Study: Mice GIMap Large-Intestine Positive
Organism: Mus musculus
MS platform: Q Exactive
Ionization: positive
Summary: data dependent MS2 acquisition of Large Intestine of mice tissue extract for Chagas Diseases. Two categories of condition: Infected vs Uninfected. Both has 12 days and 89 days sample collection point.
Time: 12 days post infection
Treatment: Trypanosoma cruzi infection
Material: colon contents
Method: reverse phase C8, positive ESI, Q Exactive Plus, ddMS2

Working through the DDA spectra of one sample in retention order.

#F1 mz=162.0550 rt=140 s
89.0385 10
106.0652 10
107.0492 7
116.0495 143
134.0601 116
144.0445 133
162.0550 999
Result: C9H8NO2+; most likely C9H7NO2 as [M+H]+. No structure assigned. Likely class: Quinolines and derivatives. Confidence 0.96.
Peak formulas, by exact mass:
89.0385 C7H5+ (loss of C2H3NO2)
106.0652 C7H8N+ (loss of C2O2)
107.0492 C7H7O+ (loss of C2HNO)
116.0495 C8H6N+ (loss of CH2O2)
134.0601 C8H8NO+ (loss of CO)
144.0445 C9H6NO+ (loss of H2O)
162.0550 C9H8NO2+ (precursor)
Candidates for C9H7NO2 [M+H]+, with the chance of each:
Quinoline-4,8-diol, Oc1ccnc2c(O)cccc12 0.06
quinoline-2,6-diol, Oc1ccc2nc(O)ccc2c1 0.05
1,5-isoquinolinediol, O=c1[nH]ccc2c(O)cccc12 0.04
4,6-Dihydroxyquinoline, O=c1cc[nH]c2ccc(O)cc12 0.04
other 0.81

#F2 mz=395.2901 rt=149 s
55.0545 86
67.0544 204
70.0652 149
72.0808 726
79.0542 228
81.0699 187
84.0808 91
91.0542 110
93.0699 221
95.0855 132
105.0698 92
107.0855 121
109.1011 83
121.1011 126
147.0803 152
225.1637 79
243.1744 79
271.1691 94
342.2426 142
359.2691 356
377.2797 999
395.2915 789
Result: Ion formula C22H39N2O4+; adduct and structure open. Another ion of the same compound would help confirm this. Confidence 0.95.
Peak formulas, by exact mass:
55.0545 C4H7+
67.0544 C5H7+
70.0652 C4H8N+
72.0808 C4H10N+
79.0542 C6H7+
81.0699 C6H9+
84.0808 C5H10N+
91.0542 C7H7+
93.0699 C7H9+
95.0855 C7H11+
105.0698 C8H9+
107.0855 C8H11+
109.1011 C8H13+
121.1011 C9H13+
147.0803 C10H11O+
342.2426 C22H32NO2+ (loss of 2 H2O + NH3)
359.2691 C22H35N2O2+ (loss of 2 H2O)
377.2797 C22H37N2O3+ (loss of H2O)
395.2915 C22H39N2O4+ (precursor)

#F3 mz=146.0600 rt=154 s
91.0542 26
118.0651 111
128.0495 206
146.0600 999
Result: Ion formula C9H8NO+; adduct and structure open. Confidence 1.00.
Peak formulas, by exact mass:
91.0542 C7H7+ (loss of C2HNO)
118.0651 C8H8N+ (loss of CO)
128.0495 C9H6N+ (loss of H2O)
146.0600 C9H8NO+ (precursor)

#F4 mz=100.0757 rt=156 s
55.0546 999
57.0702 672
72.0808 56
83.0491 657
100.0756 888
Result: Ion formula C5H10NO+; adduct and structure open. Confidence 1.00.
Peak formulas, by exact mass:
55.0546 C4H7+ (loss of CH3NO)
57.0702 C4H9+ (loss of HNCO)
72.0808 C4H10N+ (loss of CO)
83.0491 C5H7O+ (loss of NH3)
100.0756 C5H10NO+ (precursor)

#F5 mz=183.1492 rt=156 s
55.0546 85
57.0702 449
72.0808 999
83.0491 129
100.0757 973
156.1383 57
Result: Ion formula C10H19N2O+; adduct and structure open. Confidence 1.00.
Peak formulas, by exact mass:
55.0546 C4H7+ (loss of C6H12N2O)
57.0702 C4H9+ (loss of C6H10N2O)
72.0808 C4H10N+ (loss of C6H9NO)
83.0491 C5H7O+ (loss of C5H12N2)
100.0757 C5H10NO+ (loss of C5H9N)
156.1383 C9H18NO+ (loss of HCN)

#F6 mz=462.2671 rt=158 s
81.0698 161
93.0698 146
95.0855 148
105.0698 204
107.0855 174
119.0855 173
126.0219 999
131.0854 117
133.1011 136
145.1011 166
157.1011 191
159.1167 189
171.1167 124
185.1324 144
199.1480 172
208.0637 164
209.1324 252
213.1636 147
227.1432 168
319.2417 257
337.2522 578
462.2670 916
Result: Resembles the [M+H-2H2O]+ spectrum of Taurocholic acid (CC(CCC(=O)NCCS(=O)(=O)O)C1CCC2C3C(O)CC4CC(O)CCC4(C)C3CC(O)C12C, m/z 480.2778); the precursor differs by -H2O. 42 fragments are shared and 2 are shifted. That gives C26H40NO4S+.
Peak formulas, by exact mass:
81.0698 C6H9+
93.0698 C7H9+
95.0855 C7H11+
105.0698 C8H9+
107.0855 C8H11+
119.0855 C9H11+
126.0219 C2H8NO3S+
131.0854 C10H11+
133.1011 C10H13+
145.1011 C11H13+
157.1011 C12H13+
159.1167 C12H15+
171.1167 C13H15+
185.1324 C14H17+
199.1480 C15H19+
208.0637 C7H14NO4S+
209.1324 C16H17+
213.1636 C16H21+
319.2417 C24H31+ (loss of C2H9NO4S)
337.2522 C24H33O+ (loss of C2H7NO3S)
462.2670 C26H40NO4S+ (precursor)

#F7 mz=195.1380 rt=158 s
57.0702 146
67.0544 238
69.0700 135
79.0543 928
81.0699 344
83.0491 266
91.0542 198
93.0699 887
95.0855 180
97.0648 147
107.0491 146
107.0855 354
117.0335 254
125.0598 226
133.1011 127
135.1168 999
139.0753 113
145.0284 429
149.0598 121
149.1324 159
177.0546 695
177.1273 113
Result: Ion formula C12H19O2+; adduct and structure open. Confidence 1.00.
Peak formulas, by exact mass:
57.0702 C4H9+ (loss of C8H10O2)
67.0544 C5H7+ (loss of C7H12O2)
69.0700 C5H9+ (loss of C7H10O2)
79.0543 C6H7+ (loss of C6H12O2)
81.0699 C6H9+ (loss of C6H10O2)
83.0491 C5H7O+ (loss of C7H12O)
91.0542 C7H7+ (loss of C5H12O2)
93.0699 C7H9+ (loss of C5H10O2)
95.0855 C7H11+ (loss of C5H8O2)
97.0648 C6H9O+ (loss of C6H10O)
107.0491 C7H7O+ (loss of C5H12O)
107.0855 C8H11+ (loss of C4H8O2)
125.0598 C7H9O2+ (loss of C5H10)
133.1011 C10H13+ (loss of C2H6O2)
135.1168 C10H15+ (loss of C2H4O2)
139.0753 C8H11O2+ (loss of C4H8)
149.1324 C11H17+ (loss of CH2O2)
177.1273 C12H17O+ (loss of H2O)

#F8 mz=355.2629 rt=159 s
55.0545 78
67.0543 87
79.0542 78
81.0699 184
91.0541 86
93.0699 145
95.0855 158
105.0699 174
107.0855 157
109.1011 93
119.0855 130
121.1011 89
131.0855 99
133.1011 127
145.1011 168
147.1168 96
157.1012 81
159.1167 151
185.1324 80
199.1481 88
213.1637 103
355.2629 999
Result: Ion formula C24H35O2+; adduct and structure open. Likely class: Steroids and steroid derivatives. May be an in-source fragment. Confidence 1.00.
Peak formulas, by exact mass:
55.0545 C4H7+
67.0543 C5H7+
79.0542 C6H7+
81.0699 C6H9+
91.0541 C7H7+
93.0699 C7H9+
95.0855 C7H11+
105.0699 C8H9+
107.0855 C8H11+
109.1011 C8H13+
119.0855 C9H11+
121.1011 C9H13+
131.0855 C10H11+
133.1011 C10H13+
145.1011 C11H13+
147.1168 C11H15+
157.1012 C12H13+ (loss of C12H22O2)
159.1167 C12H15+ (loss of C12H20O2)
185.1324 C14H17+ (loss of C10H18O2)
199.1481 C15H19+ (loss of C9H16O2)
213.1637 C16H21+ (loss of C8H14O2)
355.2629 C24H35O2+ (precursor)
